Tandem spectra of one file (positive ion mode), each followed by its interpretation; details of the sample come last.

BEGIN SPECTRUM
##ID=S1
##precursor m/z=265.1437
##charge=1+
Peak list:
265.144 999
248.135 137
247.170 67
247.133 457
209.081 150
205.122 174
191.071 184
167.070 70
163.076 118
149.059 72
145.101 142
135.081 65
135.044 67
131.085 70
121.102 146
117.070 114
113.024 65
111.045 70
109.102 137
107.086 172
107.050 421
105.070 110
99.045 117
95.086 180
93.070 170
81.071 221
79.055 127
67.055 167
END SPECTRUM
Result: The ion is C15H21O4+. Confidence 0.99. Observed at 782 s.
Fragment ions: 67.055 C5H7+ | 79.055 C6H7+ | 81.071 C6H9+ | 93.070 C7H9+ | 95.086 C7H11+ | 99.045 C5H7O2+ | 105.070 C8H9+ | 107.050 C7H7O+ | 107.086 C8H11+ | 109.102 C8H13+ | 111.045 C6H7O2+ | 113.024 C5H5O3+ | 117.070 C9H9+ | 121.102 C9H13+ | 131.085 C10H11+ | 135.044 C8H7O2+ | 135.081 C9H11O+ | 145.101 C11H13+ | 163.076 C10H11O2+ | 167.070 C9H11O3+ | 191.071 C11H11O3+ | 205.122 C13H17O2+ | 209.081 C11H13O4+ | 247.133 C15H19O3+ | 265.144 C15H21O4+ precursor

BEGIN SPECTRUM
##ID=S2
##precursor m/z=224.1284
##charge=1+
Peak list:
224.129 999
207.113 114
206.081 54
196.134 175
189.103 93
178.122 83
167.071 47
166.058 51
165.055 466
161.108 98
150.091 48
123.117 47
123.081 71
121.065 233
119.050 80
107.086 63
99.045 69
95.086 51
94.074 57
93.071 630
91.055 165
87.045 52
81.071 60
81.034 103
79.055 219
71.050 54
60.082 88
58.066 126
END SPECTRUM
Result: The ion is C12H18NO3+. Confidence 1.00. Observed at 790 s.
Chance of each structure for C12H18NO3 [M]+: 0.10 tyrosine betaine, C[N+](C)(C)C(Cc1ccc(O)cc1)C(=O)O | 0.05 C[N+](C)(C)CC(OC(=O)O)c1ccccc1 (in silico) | 0.85 something else
Fragment ions: 58.066 C3H8N+ | 60.082 C3H10N+ | 71.050 C4H7O+ | 79.055 C6H7+ | 81.034 C5H5O+ | 81.071 C6H9+ | 87.045 C4H7O2+ | 91.055 C7H7+ | 93.071 C7H9+ | 95.086 C7H11+ | 99.045 C5H7O2+ | 107.086 C8H11+ | 119.050 C8H7O+ | 121.065 C8H9O+ | 123.081 C8H11O+ | 123.117 C9H15+ | 150.091 C9H12NO+ | 165.055 C9H9O3+ | 167.071 C9H11O3+ | 196.134 C11H18NO2+ | 224.129 C12H18NO3+ precursor

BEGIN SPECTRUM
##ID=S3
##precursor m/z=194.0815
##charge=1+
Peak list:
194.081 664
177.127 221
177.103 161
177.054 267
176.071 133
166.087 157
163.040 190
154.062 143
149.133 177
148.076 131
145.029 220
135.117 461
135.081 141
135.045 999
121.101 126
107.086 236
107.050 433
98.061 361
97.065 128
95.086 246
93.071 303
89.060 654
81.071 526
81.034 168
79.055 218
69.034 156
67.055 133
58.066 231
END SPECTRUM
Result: The ion is C10H12NO3+. Confidence 0.98. Observed at 791 s.
Fragment ions: 58.066 C3H8N+ | 67.055 C5H7+ | 69.034 C4H5O+ | 79.055 C6H7+ | 81.034 C5H5O+ | 81.071 C6H9+ | 89.060 C4H9O2+ | 93.071 C7H9+ | 95.086 C7H11+ | 97.065 C6H9O+ | 98.061 C5H8NO+ | 107.050 C7H7O+ | 107.086 C8H11+ | 135.045 C8H7O2+ | 135.081 C9H11O+ | 145.029 C9H5O2+ | 148.076 C9H10NO+ | 154.062 C8H10O3+• | 163.040 C9H7O3+ | 166.087 C9H12NO2+ | 176.071 C10H10NO2+ | 194.081 C10H12NO3+ precursor

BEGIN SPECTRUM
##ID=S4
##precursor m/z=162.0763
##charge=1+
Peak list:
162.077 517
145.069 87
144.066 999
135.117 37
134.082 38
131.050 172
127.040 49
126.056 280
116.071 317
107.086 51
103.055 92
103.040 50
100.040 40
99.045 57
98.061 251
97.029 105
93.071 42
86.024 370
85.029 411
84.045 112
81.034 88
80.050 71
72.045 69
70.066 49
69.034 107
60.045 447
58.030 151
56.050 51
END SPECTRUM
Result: The ion is C6H12NO4+. Confidence 1.00. Observed at 791 s.
Chance of each structure: 0.11 2-amino-3,4,5,6-tetrahydroxyhexanal, NC(C=O)C(O)C(O)C(O)CO as [M+H-H2O]+ | 0.05 Glucosamine, NC1C(O)OC(CO)C(O)C1O as [M+H-H2O]+ | 0.03 3-amino-2,3-dideoxy-scyllo-inosose, NC1CC(=O)C(O)C(O)C1O as [M+H]+ | 0.81 something else
Fragment ions: 56.050 C3H6N+ | 58.030 C2H4NO+ | 60.045 C2H6NO+ | 69.034 C4H5O+ | 70.066 C4H8N+ | 72.045 C3H6NO+ | 80.050 C5H6N+ | 81.034 C5H5O+ | 84.045 C4H6NO+ | 85.029 C4H5O2+ | 86.024 C3H4NO2+ | 97.029 C5H5O2+ | 98.061 C5H8NO+ | 99.045 C5H7O2+ | 100.040 C4H6NO2+ | 103.040 C4H7O3+ | 116.071 C5H10NO2+ | 126.056 C6H8NO2+ | 127.040 C6H7O3+ | 144.066 C6H10NO3+ | 162.077 C6H12NO4+ precursor

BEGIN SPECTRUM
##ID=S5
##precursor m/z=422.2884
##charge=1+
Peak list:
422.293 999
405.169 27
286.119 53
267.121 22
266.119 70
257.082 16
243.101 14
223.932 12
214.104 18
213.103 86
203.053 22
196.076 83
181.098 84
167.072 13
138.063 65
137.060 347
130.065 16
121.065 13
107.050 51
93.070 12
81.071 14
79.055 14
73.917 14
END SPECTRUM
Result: Unassigned. Observed at 793 s.

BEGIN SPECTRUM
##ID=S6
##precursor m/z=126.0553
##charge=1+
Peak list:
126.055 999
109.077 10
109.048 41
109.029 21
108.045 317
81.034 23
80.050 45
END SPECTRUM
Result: The ion is C6H8NO2+. Confidence 1.00. Observed at 794 s.
Fragment ions: 80.050 C5H6N+ | 81.034 C5H5O+ | 108.045 C6H6NO+ | 109.029 C6H5O2+ | 126.055 C6H8NO2+ precursor

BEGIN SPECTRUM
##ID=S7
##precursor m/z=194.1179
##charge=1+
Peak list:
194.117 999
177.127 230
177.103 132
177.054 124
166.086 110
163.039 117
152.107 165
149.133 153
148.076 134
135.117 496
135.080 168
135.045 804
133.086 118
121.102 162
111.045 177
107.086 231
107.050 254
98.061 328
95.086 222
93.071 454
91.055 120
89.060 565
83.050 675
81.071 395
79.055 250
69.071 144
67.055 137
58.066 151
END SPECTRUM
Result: The ion is C11H16NO2+. Confidence 0.91. Observed at 795 s.
Fragment ions: 58.066 C3H8N+ | 67.055 C5H7+ | 69.071 C5H9+ | 79.055 C6H7+ | 81.071 C6H9+ | 83.050 C5H7O+ | 91.055 C7H7+ | 93.071 C7H9+ | 95.086 C7H11+ | 98.061 C5H8NO+ | 107.050 C7H7O+ | 107.086 C8H11+ | 111.045 C6H7O2+ | 121.102 C9H13+ | 135.045 C8H7O2+ | 135.080 C9H11O+ | 135.117 C10H15+ | 148.076 C9H10NO+ | 152.107 C9H14NO+ | 166.086 C9H12NO2+ | 194.117 C11H16NO2+ precursor

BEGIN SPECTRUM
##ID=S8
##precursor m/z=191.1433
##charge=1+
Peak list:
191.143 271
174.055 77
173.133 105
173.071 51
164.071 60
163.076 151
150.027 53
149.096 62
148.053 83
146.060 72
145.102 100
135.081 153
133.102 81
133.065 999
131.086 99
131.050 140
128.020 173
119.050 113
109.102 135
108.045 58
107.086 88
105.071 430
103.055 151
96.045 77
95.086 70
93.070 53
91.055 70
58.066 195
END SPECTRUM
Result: The ion is C13H19O+. Confidence 1.00. Observed at 797 s.
Fragment ions: 91.055 C7H7+ | 93.070 C7H9+ | 95.086 C7H11+ | 103.055 C8H7+ | 105.071 C8H9+ | 107.086 C8H11+ | 109.102 C8H13+ | 119.050 C8H7O+ | 131.086 C10H11+ | 133.065 C9H9O+ | 133.102 C10H13+ | 135.081 C9H11O+ | 145.102 C11H13+ | 173.133 C13H17+ | 191.143 C13H19O+ precursor

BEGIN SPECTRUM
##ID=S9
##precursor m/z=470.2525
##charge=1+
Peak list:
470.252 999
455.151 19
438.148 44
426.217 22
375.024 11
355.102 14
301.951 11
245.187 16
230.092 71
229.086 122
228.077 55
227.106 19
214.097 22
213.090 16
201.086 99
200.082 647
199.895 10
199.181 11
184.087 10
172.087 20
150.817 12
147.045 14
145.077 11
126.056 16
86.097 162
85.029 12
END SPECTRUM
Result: Not annotated. Observed at 797 s.

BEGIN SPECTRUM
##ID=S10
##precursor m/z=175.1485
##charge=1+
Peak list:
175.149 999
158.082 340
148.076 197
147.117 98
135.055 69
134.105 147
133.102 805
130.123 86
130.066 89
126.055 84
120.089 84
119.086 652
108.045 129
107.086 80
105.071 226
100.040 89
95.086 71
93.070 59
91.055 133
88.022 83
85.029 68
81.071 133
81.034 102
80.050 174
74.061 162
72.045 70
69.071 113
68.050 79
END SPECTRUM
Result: The ion is C13H19+. Confidence 0.99. Observed at 798 s.
Fragment ions: 69.071 C5H9+ | 81.071 C6H9+ | 91.055 C7H7+ | 93.070 C7H9+ | 95.086 C7H11+ | 105.071 C8H9+ | 107.086 C8H11+ | 119.086 C9H11+ | 133.102 C10H13+ | 147.117 C11H15+ | 175.149 C13H19+ precursor

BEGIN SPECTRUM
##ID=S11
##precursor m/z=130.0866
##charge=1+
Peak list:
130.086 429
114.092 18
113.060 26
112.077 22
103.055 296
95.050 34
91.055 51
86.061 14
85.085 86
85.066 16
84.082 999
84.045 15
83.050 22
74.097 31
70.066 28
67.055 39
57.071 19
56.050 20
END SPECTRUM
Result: Likely formula C6H11NO2 ([M+H]+, ion C6H12NO2+). Confidence 0.91. Observed at 799 s.
Fragment ions: 84.082 C5H10N+ | 130.086 C6H12NO2+ precursor

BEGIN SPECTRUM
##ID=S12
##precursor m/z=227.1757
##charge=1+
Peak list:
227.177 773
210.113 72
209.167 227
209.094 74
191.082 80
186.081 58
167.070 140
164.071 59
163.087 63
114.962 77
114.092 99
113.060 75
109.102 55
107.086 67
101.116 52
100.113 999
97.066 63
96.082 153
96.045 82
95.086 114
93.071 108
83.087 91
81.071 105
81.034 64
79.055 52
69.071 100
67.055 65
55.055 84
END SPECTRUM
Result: Tentative composition C12H23N2O2+. Confidence 0.84. Observed at 800 s.
Fragment ions: 55.055 C4H7+ | 67.055 C5H7+ | 69.071 C5H9+ | 79.055 C6H7+ | 81.034 C5H5O+ | 81.071 C6H9+ | 83.087 C6H11+ | 93.071 C7H9+ | 95.086 C7H11+ | 96.045 C5H6NO+ | 96.082 C6H10N+ | 97.066 C6H9O+ | 100.113 C6H14N+ | 107.086 C8H11+ | 109.102 C8H13+ | 113.060 C6H9O2+ | 114.092 C6H12NO+ | 227.177 C12H23N2O2+ precursor

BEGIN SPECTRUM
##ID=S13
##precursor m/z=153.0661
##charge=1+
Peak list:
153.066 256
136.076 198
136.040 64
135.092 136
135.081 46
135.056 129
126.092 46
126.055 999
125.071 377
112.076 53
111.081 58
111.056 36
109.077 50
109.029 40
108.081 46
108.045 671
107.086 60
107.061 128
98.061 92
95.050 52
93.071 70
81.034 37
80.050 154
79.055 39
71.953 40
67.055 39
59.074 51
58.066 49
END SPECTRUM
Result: The ion is C7H9N2O2+. Confidence 0.99. Observed at 802 s.
Fragment ions: 80.050 C5H6N+ | 95.050 C6H7O+ | 98.061 C5H8NO+ | 107.061 C6H7N2+ | 108.045 C6H6NO+ | 109.029 C6H5O2+ | 109.077 C6H9N2+ | 125.071 C6H9N2O+ | 126.055 C6H8NO2+ | 135.056 C7H7N2O+ | 136.040 C7H6NO2+ | 153.066 C7H9N2O2+ precursor

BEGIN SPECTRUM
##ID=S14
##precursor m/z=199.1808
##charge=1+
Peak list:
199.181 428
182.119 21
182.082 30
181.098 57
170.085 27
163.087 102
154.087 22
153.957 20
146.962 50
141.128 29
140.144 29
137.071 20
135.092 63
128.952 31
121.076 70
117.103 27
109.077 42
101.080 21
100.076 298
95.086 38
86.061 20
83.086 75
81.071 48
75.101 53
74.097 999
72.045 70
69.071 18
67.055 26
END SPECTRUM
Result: Likely formula C11H22N2O ([M+H]+, ion C11H23N2O+). Confidence 0.96. Observed at 803 s.
Chance of each structure for C11H22N2O [M+H]+: 0.17 3-cyclohexyl-1,1-diethylurea, CCN(CC)C(=O)NC1CCCCC1 | 0.05 3-(cyclopentylmethyl)-1,1-diethylurea, CCN(CC)C(=O)NCC1CCCC1 | 0.78 something else
Fragment ions: 72.045 C3H6NO+ | 74.097 C4H12N+ | 81.071 C6H9+ | 83.086 C6H11+ | 100.076 C5H10NO+ | 109.077 C6H9N2+ | 199.181 C11H23N2O+ precursor

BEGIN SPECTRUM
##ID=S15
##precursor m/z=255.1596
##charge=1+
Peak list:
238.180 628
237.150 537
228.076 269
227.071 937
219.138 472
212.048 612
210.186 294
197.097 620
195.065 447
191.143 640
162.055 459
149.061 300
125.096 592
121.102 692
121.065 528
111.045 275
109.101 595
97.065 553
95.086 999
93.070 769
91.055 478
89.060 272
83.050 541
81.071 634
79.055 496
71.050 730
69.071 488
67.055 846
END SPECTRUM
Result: Likely formula C14H22O4 ([M+H]+, ion C14H23O4+). Confidence 0.92. Observed at 805 s.
Fragment ions: 67.055 C5H7+ | 69.071 C5H9+ | 71.050 C4H7O+ | 79.055 C6H7+ | 81.071 C6H9+ | 83.050 C5H7O+ | 91.055 C7H7+ | 93.070 C7H9+ | 95.086 C7H11+ | 97.065 C6H9O+ | 109.101 C8H13+ | 111.045 C6H7O2+ | 121.065 C8H9O+ | 121.102 C9H13+ | 125.096 C8H13O+ | 191.143 C13H19O+ | 237.150 C14H21O3+

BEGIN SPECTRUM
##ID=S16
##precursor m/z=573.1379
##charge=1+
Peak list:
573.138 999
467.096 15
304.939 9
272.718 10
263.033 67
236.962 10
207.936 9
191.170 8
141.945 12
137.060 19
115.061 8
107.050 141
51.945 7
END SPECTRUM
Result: Not annotated. Observed at 808 s.

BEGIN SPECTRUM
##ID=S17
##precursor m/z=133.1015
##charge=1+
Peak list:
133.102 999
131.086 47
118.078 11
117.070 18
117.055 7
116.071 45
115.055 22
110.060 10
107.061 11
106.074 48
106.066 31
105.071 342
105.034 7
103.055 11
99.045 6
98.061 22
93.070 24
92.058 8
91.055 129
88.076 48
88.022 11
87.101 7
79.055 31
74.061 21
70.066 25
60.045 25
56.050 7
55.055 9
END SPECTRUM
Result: The ion is C10H13+. Confidence 1.00. Observed at 808 s.
Fragment ions: 79.055 C6H7+ | 91.055 C7H7+ | 93.070 C7H9+ | 105.071 C8H9+ | 117.070 C9H9+ | 133.102 C10H13+ precursor

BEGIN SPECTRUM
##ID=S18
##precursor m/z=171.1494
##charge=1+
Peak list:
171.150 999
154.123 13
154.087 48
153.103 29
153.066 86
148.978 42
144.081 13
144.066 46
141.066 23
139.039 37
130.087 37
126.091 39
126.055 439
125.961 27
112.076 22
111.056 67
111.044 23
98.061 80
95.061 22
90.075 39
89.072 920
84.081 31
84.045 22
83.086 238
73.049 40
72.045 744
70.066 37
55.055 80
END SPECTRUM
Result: Likely formula C9H18N2O ([M+H]+, ion C9H19N2O+). Confidence 0.95. Observed at 810 s.
Chance of each structure for C9H18N2O [M+H]+: 0.20 3-Cyclohexyl-1,1-dimethylurea, CN(C)C(=O)NC1CCCCC1 | 0.80 something else
Fragment ions: 55.055 C4H7+ | 72.045 C3H6NO+ | 83.086 C6H11+ | 89.072 C3H9N2O+ | 98.061 C5H8NO+ | 126.091 C7H12NO+ | 171.150 C9H19N2O+ precursor

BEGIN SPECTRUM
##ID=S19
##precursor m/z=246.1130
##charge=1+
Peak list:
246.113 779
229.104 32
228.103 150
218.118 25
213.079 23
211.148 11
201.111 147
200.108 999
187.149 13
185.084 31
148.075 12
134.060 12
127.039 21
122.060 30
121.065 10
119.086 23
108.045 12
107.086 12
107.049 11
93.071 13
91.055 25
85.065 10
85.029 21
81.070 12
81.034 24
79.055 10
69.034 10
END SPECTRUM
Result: The ion is C14H16NO3+. Confidence 1.00. Observed at 812 s.
Fragment ions: 200.108 C13H14NO+ | 228.103 C14H14NO2+ | 246.113 C14H16NO3+ precursor

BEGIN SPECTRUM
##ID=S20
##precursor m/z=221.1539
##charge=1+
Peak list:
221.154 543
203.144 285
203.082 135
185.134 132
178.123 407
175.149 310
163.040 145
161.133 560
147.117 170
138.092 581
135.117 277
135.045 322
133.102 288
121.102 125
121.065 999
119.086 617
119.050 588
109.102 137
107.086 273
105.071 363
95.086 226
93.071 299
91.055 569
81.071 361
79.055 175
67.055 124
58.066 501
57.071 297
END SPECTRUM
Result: The ion is C14H21O2+. Confidence 1.00. Observed at 816 s.
Fragment ions: 57.071 C4H9+ | 67.055 C5H7+ | 79.055 C6H7+ | 81.071 C6H9+ | 91.055 C7H7+ | 93.071 C7H9+ | 95.086 C7H11+ | 105.071 C8H9+ | 107.086 C8H11+ | 109.102 C8H13+ | 119.050 C8H7O+ | 119.086 C9H11+ | 121.065 C8H9O+ | 121.102 C9H13+ | 133.102 C10H13+ | 135.045 C8H7O2+ | 135.117 C10H15+ | 147.117 C11H15+ | 161.133 C12H17+ | 175.149 C13H19+ | 185.134 C14H17+ | 203.144 C14H19O+ | 221.154 C14H21O2+ precursor

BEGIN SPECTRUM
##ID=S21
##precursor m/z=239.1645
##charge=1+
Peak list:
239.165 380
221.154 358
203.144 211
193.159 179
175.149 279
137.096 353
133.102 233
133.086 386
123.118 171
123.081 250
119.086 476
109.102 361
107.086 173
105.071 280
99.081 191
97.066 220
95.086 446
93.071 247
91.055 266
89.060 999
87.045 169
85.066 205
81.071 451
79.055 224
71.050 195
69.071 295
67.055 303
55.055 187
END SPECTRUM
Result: The ion is C14H23O3+. Confidence 1.00. Observed at 816 s.
Fragment ions: 55.055 C4H7+ | 67.055 C5H7+ | 69.071 C5H9+ | 71.050 C4H7O+ | 79.055 C6H7+ | 81.071 C6H9+ | 85.066 C5H9O+ | 87.045 C4H7O2+ | 91.055 C7H7+ | 93.071 C7H9+ | 95.086 C7H11+ | 97.066 C6H9O+ | 99.081 C6H11O+ | 105.071 C8H9+ | 107.086 C8H11+ | 109.102 C8H13+ | 119.086 C9H11+ | 123.081 C8H11O+ | 123.118 C9H15+ | 133.102 C10H13+ | 137.096 C9H13O+ | 175.149 C13H19+ | 193.159 C13H21O+ | 203.144 C14H19O+ | 221.154 C14H21O2+ | 239.165 C14H23O3+ precursor

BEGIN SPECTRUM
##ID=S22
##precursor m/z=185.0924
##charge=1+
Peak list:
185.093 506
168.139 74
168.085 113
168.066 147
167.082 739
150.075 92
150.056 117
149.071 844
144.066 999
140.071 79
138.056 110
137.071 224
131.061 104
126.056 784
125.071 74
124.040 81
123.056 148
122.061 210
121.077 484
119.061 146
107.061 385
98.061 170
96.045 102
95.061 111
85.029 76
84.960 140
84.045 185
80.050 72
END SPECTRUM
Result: The ion is C8H13N2O3+. Confidence 0.99. Observed at 819 s.
Fragment ions: 80.050 C5H6N+ | 84.045 C4H6NO+ | 85.029 C4H5O2+ | 95.061 C5H7N2+ | 96.045 C5H6NO+ | 98.061 C5H8NO+ | 107.061 C6H7N2+ | 119.061 C7H7N2+ | 121.077 C7H9N2+ | 122.061 C7H8NO+ | 123.056 C6H7N2O+ | 124.040 C6H6NO2+ | 125.071 C6H9N2O+ | 126.056 C6H8NO2+ | 131.061 C8H7N2+ | 137.071 C7H9N2O+ | 138.056 C7H8NO2+ | 140.071 C7H10NO2+ | 144.066 C6H10NO3+ | 149.071 C8H9N2O+ | 150.056 C8H8NO2+ | 167.082 C8H11N2O2+ | 168.066 C8H10NO3+ | 185.093 C8H13N2O3+ precursor

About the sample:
Organism: Cyrtopodium glutiniferum
MS platform: Q Exactive Plus
Preparation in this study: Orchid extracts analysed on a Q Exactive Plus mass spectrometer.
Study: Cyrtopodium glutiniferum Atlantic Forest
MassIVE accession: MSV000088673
